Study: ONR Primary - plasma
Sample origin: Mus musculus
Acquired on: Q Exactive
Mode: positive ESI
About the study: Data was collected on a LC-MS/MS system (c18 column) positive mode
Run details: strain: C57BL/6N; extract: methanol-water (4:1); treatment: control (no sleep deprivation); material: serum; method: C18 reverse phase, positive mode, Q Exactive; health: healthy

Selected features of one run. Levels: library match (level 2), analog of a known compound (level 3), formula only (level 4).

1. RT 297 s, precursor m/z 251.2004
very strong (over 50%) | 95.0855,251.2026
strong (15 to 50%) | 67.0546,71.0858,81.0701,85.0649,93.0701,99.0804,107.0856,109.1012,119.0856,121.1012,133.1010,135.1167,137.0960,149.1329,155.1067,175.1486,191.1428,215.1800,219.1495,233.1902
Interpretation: Not annotated.

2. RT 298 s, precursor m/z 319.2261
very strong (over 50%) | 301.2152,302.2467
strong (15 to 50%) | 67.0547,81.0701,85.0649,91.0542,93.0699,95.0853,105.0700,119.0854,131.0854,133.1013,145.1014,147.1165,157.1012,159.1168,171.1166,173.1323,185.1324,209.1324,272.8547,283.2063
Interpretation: The ion is C20H31O3+. Estimated probability 0.99.
Peaks:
m/z 67.0547 C5H7+
m/z 81.0701 C6H9+
m/z 85.0649 C5H9O+
m/z 91.0542 C7H7+
m/z 93.0699 C7H9+
m/z 95.0853 C7H11+
m/z 105.0700 C8H9+
m/z 119.0854 C9H11+
m/z 131.0854 C10H11+ (loss of C10H20O3)
m/z 133.1013 C10H13+ (loss of C10H18O3)
m/z 145.1014 C11H13+ (loss of C9H18O3)
m/z 147.1165 C11H15+ (loss of C9H16O3)
m/z 157.1012 C12H13+ (loss of C8H18O3)
m/z 159.1168 C12H15+ (loss of C8H16O3)
m/z 171.1166 C13H15+ (loss of C7H16O3)
m/z 173.1323 C13H17+ (loss of C7H14O3)
m/z 185.1324 C14H17+ (loss of C6H14O3)
m/z 283.2063 C20H27O+ (loss of 2 H2O)
m/z 301.2152 C20H29O2+ (loss of H2O)

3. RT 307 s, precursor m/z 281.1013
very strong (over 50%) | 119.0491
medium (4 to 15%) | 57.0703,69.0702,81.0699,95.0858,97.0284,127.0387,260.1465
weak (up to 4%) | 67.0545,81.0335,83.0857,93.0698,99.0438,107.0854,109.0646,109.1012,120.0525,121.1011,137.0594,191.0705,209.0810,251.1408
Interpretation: The ion is C14H17O6+. Estimated probability 0.96.
Peaks:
m/z 57.0703 C4H9+
m/z 69.0702 C5H9+
m/z 81.0699 C6H9+
m/z 95.0858 C7H11+ (loss of C7H6O6)
m/z 97.0284 C5H5O2+ (loss of C9H12O4)
m/z 119.0491 C8H7O+ (loss of C6H10O5)
m/z 127.0387 C6H7O3+ (loss of C8H10O3)

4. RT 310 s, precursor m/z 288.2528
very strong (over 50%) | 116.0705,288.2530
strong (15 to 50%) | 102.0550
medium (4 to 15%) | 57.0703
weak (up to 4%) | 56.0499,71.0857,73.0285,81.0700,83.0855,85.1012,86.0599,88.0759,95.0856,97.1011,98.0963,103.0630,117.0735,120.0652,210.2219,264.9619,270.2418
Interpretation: The ion is C16H34NO3+. Estimated probability 0.99.
Peaks:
m/z 57.0703 C4H9+
m/z 73.0285 C3H5O2+
m/z 102.0550 C4H8NO2+ (loss of C12H26O)
m/z 116.0705 C5H10NO2+ (loss of C11H24O)
m/z 270.2418 C16H32NO2+ (loss of H2O)
m/z 288.2530 C16H34NO3+ precursor

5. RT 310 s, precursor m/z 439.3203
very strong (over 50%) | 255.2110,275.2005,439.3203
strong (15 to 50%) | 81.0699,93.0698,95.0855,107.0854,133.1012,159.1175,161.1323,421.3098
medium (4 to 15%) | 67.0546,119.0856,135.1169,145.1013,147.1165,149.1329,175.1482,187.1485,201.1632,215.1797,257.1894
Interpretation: The ion is C29H43O3+. Likely class: Steroids and steroid derivatives. Estimated probability 0.97.
Peaks:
m/z 67.0546 C5H7+
m/z 81.0699 C6H9+
m/z 93.0698 C7H9+
m/z 95.0855 C7H11+
m/z 107.0854 C8H11+
m/z 119.0856 C9H11+
m/z 133.1012 C10H13+
m/z 135.1169 C10H15+
m/z 145.1013 C11H13+
m/z 147.1165 C11H15+
m/z 149.1329 C11H17+
m/z 159.1175 C12H15+
m/z 161.1323 C12H17+
m/z 175.1482 C13H19+
m/z 187.1485 C14H19+
m/z 201.1632 C15H21+
m/z 215.1797 C16H23+
m/z 255.2110 C19H27+ (loss of C10H16O3)
m/z 257.1894 C18H25O+ (loss of C11H18O2)
m/z 275.2005 C18H27O2+ (loss of C11H16O)
m/z 421.3098 C29H41O2+ (loss of H2O)
m/z 439.3203 C29H43O3+ precursor

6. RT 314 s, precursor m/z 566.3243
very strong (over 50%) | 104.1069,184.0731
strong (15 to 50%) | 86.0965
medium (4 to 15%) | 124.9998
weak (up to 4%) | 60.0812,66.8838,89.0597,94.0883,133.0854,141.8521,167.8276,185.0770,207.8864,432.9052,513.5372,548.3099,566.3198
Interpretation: Ion formula probably C30H49NO7P+. Estimated probability 0.51.
Peaks:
m/z 86.0965 C5H12N+
m/z 104.1069 C5H14NO+
m/z 124.9998 C2H6O4P+
m/z 184.0731 C5H15NO4P+
m/z 566.3198 C30H49NO7P+ precursor

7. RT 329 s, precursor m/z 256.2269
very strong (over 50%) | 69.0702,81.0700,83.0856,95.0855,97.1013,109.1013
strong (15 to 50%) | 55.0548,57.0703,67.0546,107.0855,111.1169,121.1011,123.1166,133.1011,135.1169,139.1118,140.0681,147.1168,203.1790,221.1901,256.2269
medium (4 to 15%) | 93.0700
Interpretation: The ion is C15H30NO2+. Estimated probability 1.00.
Peaks:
m/z 55.0548 C4H7+
m/z 57.0703 C4H9+ (loss of C11H21NO2)
m/z 67.0546 C5H7+ (loss of C10H23NO2)
m/z 69.0702 C5H9+ (loss of C10H21NO2)
m/z 81.0700 C6H9+ (loss of C9H21NO2)
m/z 83.0856 C6H11+ (loss of C9H19NO2)
m/z 93.0700 C7H9+ (loss of C8H21NO2)
m/z 95.0855 C7H11+ (loss of C8H19NO2)
m/z 97.1013 C7H13+ (loss of C8H17NO2)
m/z 107.0855 C8H11+ (loss of C7H19NO2)
m/z 109.1013 C8H13+ (loss of C7H17NO2)
m/z 111.1169 C8H15+ (loss of C7H15NO2)
m/z 121.1011 C9H13+ (loss of C6H17NO2)
m/z 123.1166 C9H15+ (loss of C6H15NO2)
m/z 133.1011 C10H13+ (loss of C5H17NO2)
m/z 135.1169 C10H15+ (loss of C5H15NO2)
m/z 139.1118 C9H15O+ (loss of C6H15NO)
m/z 203.1790 C15H23+ (loss of 2 H2O + NH3)
m/z 221.1901 C15H25O+ (loss of H2O + NH3)
m/z 256.2269 C15H30NO2+ precursor

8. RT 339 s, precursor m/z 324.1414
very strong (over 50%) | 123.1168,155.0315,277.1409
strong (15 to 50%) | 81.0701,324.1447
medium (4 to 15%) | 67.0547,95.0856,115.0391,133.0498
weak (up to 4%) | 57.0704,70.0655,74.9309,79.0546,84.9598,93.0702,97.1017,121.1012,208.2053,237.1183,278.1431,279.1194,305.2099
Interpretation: Ion C14H23NNaO6+, likely [M+Na]+ of C14H23NO6; structure open. Estimated probability 0.96.
Peaks:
m/z 67.0547 C5H7+
m/z 81.0701 C6H9+
m/z 95.0856 C7H11+
m/z 115.0391 C5H7O3+
m/z 123.1168 C9H15+
m/z 133.0498 C5H9O4+ (loss of C9H14NNaO2)
m/z 155.0315 C5H8NaO4+ (loss of C9H15NO2)
m/z 324.1447 C14H23NNaO6+ precursor

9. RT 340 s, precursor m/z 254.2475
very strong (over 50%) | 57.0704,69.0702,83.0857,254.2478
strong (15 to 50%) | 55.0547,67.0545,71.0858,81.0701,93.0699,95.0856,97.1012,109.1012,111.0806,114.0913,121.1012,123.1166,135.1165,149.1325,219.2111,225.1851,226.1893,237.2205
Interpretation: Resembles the [M+H-H2O]+ spectrum of 16-hydroxypalmitic acid (O=C(O)CCCCCCCCCCCCCCCO, m/z 255.2319); the precursor differs by +HN -O. That gives C16H32NO+. Likely change: O replaced by NH (such as acid to amide). The formula is firmer than the structure.
Peaks:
m/z 55.0547 C4H7+ (loss of C12H25NO)
m/z 57.0704 C4H9+ (loss of C12H23NO)
m/z 67.0545 C5H7+ (loss of C11H25NO)
m/z 69.0702 C5H9+ (loss of C11H23NO)
m/z 71.0858 C5H11+ (loss of C11H21NO)
m/z 81.0701 C6H9+ (loss of C10H23NO)
m/z 83.0857 C6H11+ (loss of C10H21NO)
m/z 93.0699 C7H9+ (loss of C9H23NO)
m/z 95.0856 C7H11+ (loss of C9H21NO)
m/z 97.1012 C7H13+ (loss of C9H19NO)
m/z 109.1012 C8H13+ (loss of C8H19NO)
m/z 111.0806 C7H11O+ (loss of C9H21N)
m/z 114.0913 C6H12NO+ (loss of C10H20)
m/z 121.1012 C9H13+ (loss of C7H19NO)
m/z 123.1166 C9H15+ (loss of C7H17NO)
m/z 135.1165 C10H15+ (loss of C6H17NO)
m/z 219.2111 C16H27+ (loss of H2O + NH3)
m/z 237.2205 C16H29O+ (loss of NH3)
m/z 254.2478 C16H32NO+ precursor

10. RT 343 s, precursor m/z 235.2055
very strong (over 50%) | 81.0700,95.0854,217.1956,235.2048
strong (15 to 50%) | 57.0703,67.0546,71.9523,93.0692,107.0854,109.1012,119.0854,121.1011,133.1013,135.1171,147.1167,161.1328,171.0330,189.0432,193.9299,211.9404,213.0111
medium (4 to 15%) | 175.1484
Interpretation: The ion is C16H27O+. Estimated probability 0.99.
Peaks:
m/z 57.0703 C4H9+ (loss of C12H18O)
m/z 67.0546 C5H7+ (loss of C11H20O)
m/z 81.0700 C6H9+ (loss of C10H18O)
m/z 93.0692 C7H9+ (loss of C9H18O)
m/z 95.0854 C7H11+ (loss of C9H16O)
m/z 107.0854 C8H11+ (loss of C8H16O)
m/z 109.1012 C8H13+ (loss of C8H14O)
m/z 119.0854 C9H11+ (loss of C7H16O)
m/z 121.1011 C9H13+ (loss of C7H14O)
m/z 133.1013 C10H13+ (loss of C6H14O)
m/z 135.1171 C10H15+ (loss of C6H12O)
m/z 147.1167 C11H15+ (loss of C5H12O)
m/z 161.1328 C12H17+ (loss of C4H10O)
m/z 175.1484 C13H19+ (loss of C3H8O)
m/z 217.1956 C16H25+ (loss of H2O)
m/z 235.2048 C16H27O+ precursor

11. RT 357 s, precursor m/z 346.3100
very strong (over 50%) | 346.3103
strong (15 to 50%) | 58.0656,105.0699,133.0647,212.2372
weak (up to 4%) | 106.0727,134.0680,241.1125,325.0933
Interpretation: Ion C23H40NO+, likely [M]+ of C23H40NO; structure open. Likely class: Benzene and substituted derivatives. Estimated probability 0.86.
Possible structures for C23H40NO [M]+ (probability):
CCCCCCCCCCCC[N+](C)(C)Cc1ccc(C(C)=O)cc1 (in silico) (20%)
dodecyl-dimethyl-[(2R)-1-oxo-1-phenylpropan-2-yl]azanium, CCCCCCCCCCCC[N+](C)(C)C(C)C(=O)c1ccccc1 (3%)
other (77%)
Peaks:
m/z 58.0656 C3H8N+
m/z 105.0699 C8H9+
m/z 133.0647 C9H9O+
m/z 212.2372 C14H30N+ (loss of C9H10O)
m/z 346.3103 C23H40NO+ precursor

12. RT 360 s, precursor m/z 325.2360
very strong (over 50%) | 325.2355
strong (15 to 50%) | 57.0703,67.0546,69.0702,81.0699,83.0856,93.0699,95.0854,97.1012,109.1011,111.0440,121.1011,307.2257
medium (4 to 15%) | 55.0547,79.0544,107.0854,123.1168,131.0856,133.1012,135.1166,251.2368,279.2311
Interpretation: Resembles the [M+H-H2O]+ spectrum of FA 18:1;O2 (m/z 297.2424); the precursor differs by +CO. That gives C19H33O4+. The scaffold is a hypothesis.
Peaks:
m/z 55.0547 C4H7+
m/z 57.0703 C4H9+
m/z 67.0546 C5H7+
m/z 69.0702 C5H9+
m/z 79.0544 C6H7+
m/z 81.0699 C6H9+
m/z 83.0856 C6H11+
m/z 93.0699 C7H9+
m/z 95.0854 C7H11+
m/z 97.1012 C7H13+
m/z 107.0854 C8H11+
m/z 109.1011 C8H13+
m/z 111.0440 C6H7O2+
m/z 121.1011 C9H13+
m/z 123.1168 C9H15+
m/z 131.0856 C10H11+ (loss of C9H22O4)
m/z 133.1012 C10H13+ (loss of C9H20O4)
m/z 135.1166 C10H15+ (loss of C9H18O4)
m/z 279.2311 C18H31O2+ (loss of CH2O2)
m/z 307.2257 C19H31O3+ (loss of H2O)
m/z 325.2355 C19H33O4+ precursor

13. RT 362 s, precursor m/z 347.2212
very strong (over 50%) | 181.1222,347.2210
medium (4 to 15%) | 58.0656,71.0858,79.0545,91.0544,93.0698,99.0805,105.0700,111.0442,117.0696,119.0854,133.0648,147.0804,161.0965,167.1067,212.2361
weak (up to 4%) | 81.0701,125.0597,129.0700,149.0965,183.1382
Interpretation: The ion is C21H31O4+. Estimated probability 0.97.
Peaks:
m/z 71.0858 C5H11+
m/z 79.0545 C6H7+
m/z 91.0544 C7H7+
m/z 93.0698 C7H9+
m/z 99.0805 C6H11O+
m/z 105.0700 C8H9+
m/z 111.0442 C6H7O2+
m/z 117.0696 C9H9+
m/z 119.0854 C9H11+
m/z 133.0648 C9H9O+
m/z 147.0804 C10H11O+
m/z 161.0965 C11H13O+ (loss of C10H18O3)
m/z 167.1067 C10H15O2+ (loss of C11H16O2)
m/z 181.1222 C11H17O2+ (loss of C10H14O2)
m/z 347.2210 C21H31O4+ precursor

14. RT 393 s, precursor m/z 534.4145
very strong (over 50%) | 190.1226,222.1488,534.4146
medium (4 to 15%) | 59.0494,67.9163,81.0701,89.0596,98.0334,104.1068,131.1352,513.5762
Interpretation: The ion is best explained as C32H56NO5+.
Peaks:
m/z 59.0494 C3H7O+
m/z 81.0701 C6H9+
m/z 104.1068 C5H14NO+
m/z 190.1226 C12H16NO+
m/z 222.1488 C13H20NO2+
m/z 534.4146 C32H56NO5+ precursor

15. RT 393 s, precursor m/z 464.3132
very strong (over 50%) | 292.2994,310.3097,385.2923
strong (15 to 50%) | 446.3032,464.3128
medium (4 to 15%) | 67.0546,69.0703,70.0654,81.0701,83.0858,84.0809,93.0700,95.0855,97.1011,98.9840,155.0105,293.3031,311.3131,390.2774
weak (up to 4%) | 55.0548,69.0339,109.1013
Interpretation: [M+H]+ of LPE O-18:2, C23H46NO6P. Estimated probability 0.95.
Peaks:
m/z 67.0546 C5H7+
m/z 69.0703 C5H9+
m/z 70.0654 C4H8N+
m/z 81.0701 C6H9+
m/z 83.0858 C6H11+
m/z 84.0809 C5H10N+
m/z 93.0700 C7H9+
m/z 95.0855 C7H11+
m/z 97.1011 C7H13+
m/z 98.9840 H4O4P+
m/z 155.0105 C3H8O5P+
m/z 292.2994 C20H38N+ (loss of C3H9O6P)
m/z 310.3097 C20H40NO+ (loss of C3H7O5P)
m/z 390.2774 C20H41NO4P+ (loss of C3H6O2)
m/z 446.3032 C23H45NO5P+ (loss of H2O)
m/z 464.3128 C23H47NO6P+ precursor

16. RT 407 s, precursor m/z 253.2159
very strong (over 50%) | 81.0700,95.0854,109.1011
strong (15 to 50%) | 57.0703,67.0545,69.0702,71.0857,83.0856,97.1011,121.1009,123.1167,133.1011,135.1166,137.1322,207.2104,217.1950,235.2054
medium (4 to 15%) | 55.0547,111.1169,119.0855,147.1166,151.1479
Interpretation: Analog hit: FA 18:2;O | [M+H-H2O]+ | delta -26.0157 | -C2H2. That gives C16H29O2+. The link is tentative.
Peaks:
m/z 55.0547 C4H7+ (loss of C12H22O2)
m/z 57.0703 C4H9+ (loss of C12H20O2)
m/z 67.0545 C5H7+ (loss of C11H22O2)
m/z 69.0702 C5H9+ (loss of C11H20O2)
m/z 71.0857 C5H11+ (loss of C11H18O2)
m/z 81.0700 C6H9+ (loss of C10H20O2)
m/z 83.0856 C6H11+ (loss of C10H18O2)
m/z 95.0854 C7H11+ (loss of C9H18O2)
m/z 97.1011 C7H13+ (loss of C9H16O2)
m/z 109.1011 C8H13+ (loss of C8H16O2)
m/z 111.1169 C8H15+ (loss of C8H14O2)
m/z 119.0855 C9H11+ (loss of C7H18O2)
m/z 121.1009 C9H13+ (loss of C7H16O2)
m/z 123.1167 C9H15+ (loss of C7H14O2)
m/z 133.1011 C10H13+ (loss of C6H16O2)
m/z 135.1166 C10H15+ (loss of C6H14O2)
m/z 137.1322 C10H17+ (loss of C6H12O2)
m/z 217.1950 C16H25+ (loss of 2 H2O)
m/z 235.2054 C16H27O+ (loss of H2O)

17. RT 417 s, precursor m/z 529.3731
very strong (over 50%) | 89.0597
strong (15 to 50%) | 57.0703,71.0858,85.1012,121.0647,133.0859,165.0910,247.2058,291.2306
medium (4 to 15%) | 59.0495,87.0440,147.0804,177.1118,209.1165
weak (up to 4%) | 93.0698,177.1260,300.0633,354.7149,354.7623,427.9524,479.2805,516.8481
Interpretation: Ion C29H53O8+, likely [M+H]+ of C29H52O8; structure open. Likely class: Phenol ethers. Estimated probability 0.98.
Possible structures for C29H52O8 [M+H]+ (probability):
CCCCCCCCCc1ccc(OCCOCCOCCOCCOCCOCCOCCO)cc1 (43%)
CCCCCCC(C)(C)c1ccc(OCCOCCOCCOCCOCCOCCOCCO)cc1 (5%)
CCCCCCCCCc1ccccc1OCCOCCOCCOCCOCCOCCOCCO (3%)
other (49%)
Peaks:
m/z 57.0703 C4H9+
m/z 59.0495 C3H7O+
m/z 71.0858 C5H11+
m/z 85.1012 C6H13+
m/z 87.0440 C4H7O2+
m/z 121.0647 C8H9O+
m/z 147.0804 C10H11O+
m/z 165.0910 C10H13O2+
m/z 209.1165 C12H17O3+
m/z 247.2058 C17H27O+

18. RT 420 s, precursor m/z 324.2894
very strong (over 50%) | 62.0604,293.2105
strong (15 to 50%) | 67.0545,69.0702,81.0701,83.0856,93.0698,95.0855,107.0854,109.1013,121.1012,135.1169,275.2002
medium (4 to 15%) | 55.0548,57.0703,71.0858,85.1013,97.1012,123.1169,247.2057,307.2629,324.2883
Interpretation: Level 3: NAE 18:2 | C20H37NO2 | [M+H]+.
Peaks:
m/z 55.0548 C4H7+
m/z 57.0703 C4H9+
m/z 62.0604 C2H8NO+
m/z 67.0545 C5H7+
m/z 69.0702 C5H9+
m/z 71.0858 C5H11+
m/z 81.0701 C6H9+
m/z 83.0856 C6H11+
m/z 85.1013 C6H13+
m/z 93.0698 C7H9+
m/z 95.0855 C7H11+
m/z 97.1012 C7H13+
m/z 107.0854 C8H11+
m/z 109.1013 C8H13+
m/z 121.1012 C9H13+
m/z 123.1169 C9H15+
m/z 135.1169 C10H15+ (loss of C10H23NO2)
m/z 247.2057 C17H27O+ (loss of C3H11NO)
m/z 307.2629 C20H35O2+ (loss of NH3)
m/z 324.2883 C20H38NO2+ precursor

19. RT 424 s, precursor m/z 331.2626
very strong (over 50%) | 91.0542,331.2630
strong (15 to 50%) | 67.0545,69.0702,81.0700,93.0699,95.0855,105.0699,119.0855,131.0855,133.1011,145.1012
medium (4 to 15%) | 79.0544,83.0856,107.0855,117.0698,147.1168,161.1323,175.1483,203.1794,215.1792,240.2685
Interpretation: The ion is C22H35O2+. Likely class: Fatty Acyls. Estimated probability 1.00.
Peaks:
m/z 67.0545 C5H7+
m/z 69.0702 C5H9+
m/z 79.0544 C6H7+
m/z 81.0700 C6H9+
m/z 83.0856 C6H11+
m/z 91.0542 C7H7+
m/z 93.0699 C7H9+
m/z 95.0855 C7H11+
m/z 105.0699 C8H9+
m/z 107.0855 C8H11+
m/z 117.0698 C9H9+
m/z 119.0855 C9H11+
m/z 131.0855 C10H11+
m/z 133.1011 C10H13+ (loss of C12H22O2)
m/z 145.1012 C11H13+ (loss of C11H22O2)
m/z 147.1168 C11H15+ (loss of C11H20O2)
m/z 161.1323 C12H17+ (loss of C10H18O2)
m/z 175.1483 C13H19+ (loss of C9H16O2)
m/z 203.1794 C15H23+ (loss of C7H12O2)
m/z 215.1792 C16H23+ (loss of C6H12O2)
m/z 331.2630 C22H35O2+ precursor

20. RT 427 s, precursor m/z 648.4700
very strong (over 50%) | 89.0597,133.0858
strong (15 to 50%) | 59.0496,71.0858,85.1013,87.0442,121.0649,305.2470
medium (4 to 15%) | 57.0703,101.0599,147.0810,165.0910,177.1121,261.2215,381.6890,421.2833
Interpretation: Level 3: related to the [M+NH4]+ ion of Nonoxynol-9, CCCCCCCCCc1ccc(OCCOCCOCCOCCOCCOCCOCCOCCOCCO)cc1, with +CH2 (+14.0157 Da). That gives C34H62O10 ([M+NH4]+). Most simply one more CH2 (methylated form or homolog), position undetermined. The scaffold is a hypothesis.
Peaks:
m/z 57.0703 C4H9+
m/z 71.0858 C5H11+
m/z 85.1013 C6H13+
m/z 87.0442 C4H7O2+
m/z 101.0599 C5H9O2+
m/z 121.0649 C8H9O+
m/z 147.0810 C10H11O+
m/z 165.0910 C10H13O2+
m/z 261.2215 C18H29O+
m/z 305.2470 C20H33O2+

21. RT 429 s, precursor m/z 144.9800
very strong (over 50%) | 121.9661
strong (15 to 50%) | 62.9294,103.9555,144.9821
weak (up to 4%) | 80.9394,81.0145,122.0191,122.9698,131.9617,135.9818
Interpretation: Unassigned.

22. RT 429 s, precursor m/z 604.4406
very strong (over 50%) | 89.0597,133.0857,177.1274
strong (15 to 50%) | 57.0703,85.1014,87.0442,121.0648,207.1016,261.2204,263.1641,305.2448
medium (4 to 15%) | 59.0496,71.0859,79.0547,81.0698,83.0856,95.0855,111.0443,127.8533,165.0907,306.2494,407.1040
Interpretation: Ion C32H62NO9+, likely [M+NH4]+ of C32H58O9; structure open. Estimated probability 0.98.
Peaks:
m/z 57.0703 C4H9+
m/z 59.0496 C3H7O+
m/z 71.0859 C5H11+
m/z 79.0547 C6H7+
m/z 81.0698 C6H9+
m/z 83.0856 C6H11+
m/z 85.1014 C6H13+
m/z 87.0442 C4H7O2+
m/z 95.0855 C7H11+
m/z 111.0443 C6H7O2+
m/z 121.0648 C8H9O+
m/z 165.0907 C10H13O2+
m/z 177.1274 C12H17O+
m/z 207.1016 C12H15O3+
m/z 261.2204 C18H29O+
m/z 263.1641 C16H23O3+

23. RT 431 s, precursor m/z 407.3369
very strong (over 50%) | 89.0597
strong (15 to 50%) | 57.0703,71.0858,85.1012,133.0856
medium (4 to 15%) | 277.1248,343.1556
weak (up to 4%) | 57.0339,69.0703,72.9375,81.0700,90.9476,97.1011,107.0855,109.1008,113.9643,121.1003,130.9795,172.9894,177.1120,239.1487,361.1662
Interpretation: [M+H]+ of C22H46O6. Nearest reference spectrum Laureth-5, CCCCCCCCCCCCOCCOCCOCCOCCOCCO; the fit is partial, so an isomer is as likely. Branching and double-bond position are not determined by this spectrum.
Peaks:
m/z 57.0703 C4H9+
m/z 69.0703 C5H9+
m/z 71.0858 C5H11+
m/z 85.1012 C6H13+
m/z 97.1011 C7H13+
m/z 239.1487 C10H23O6+ (loss of C12H24)

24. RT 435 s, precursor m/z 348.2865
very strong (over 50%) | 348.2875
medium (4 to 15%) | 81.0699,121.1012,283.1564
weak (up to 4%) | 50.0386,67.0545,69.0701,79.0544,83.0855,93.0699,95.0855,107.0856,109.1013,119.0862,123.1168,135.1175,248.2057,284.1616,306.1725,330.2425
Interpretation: The ion is C20H39NNaO2+. Another ion of the same compound would help confirm this. Estimated probability 0.97.
Peaks:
m/z 67.0545 C5H7+
m/z 69.0701 C5H9+
m/z 79.0544 C6H7+
m/z 81.0699 C6H9+
m/z 83.0855 C6H11+
m/z 93.0699 C7H9+
m/z 95.0855 C7H11+
m/z 107.0856 C8H11+
m/z 109.1013 C8H13+
m/z 119.0862 C9H11+
m/z 121.1012 C9H13+
m/z 123.1168 C9H15+
m/z 135.1175 C10H15+
m/z 348.2875 C20H39NNaO2+ precursor

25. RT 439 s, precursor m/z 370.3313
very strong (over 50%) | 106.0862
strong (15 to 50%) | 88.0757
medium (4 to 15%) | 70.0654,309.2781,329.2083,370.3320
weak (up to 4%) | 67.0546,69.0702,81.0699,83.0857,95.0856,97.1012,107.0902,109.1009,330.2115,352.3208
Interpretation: [M+H]+ of C22H43NO3. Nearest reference: FA 18:1 amide of diethanolamine; the fit is partial.
Peaks:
m/z 70.0654 C4H8N+
m/z 88.0757 C4H10NO+
m/z 106.0862 C4H12NO2+
m/z 309.2781 C20H37O2+ (loss of C2H7NO)
m/z 352.3208 C22H42NO2+ (loss of H2O)
m/z 370.3320 C22H44NO3+ precursor
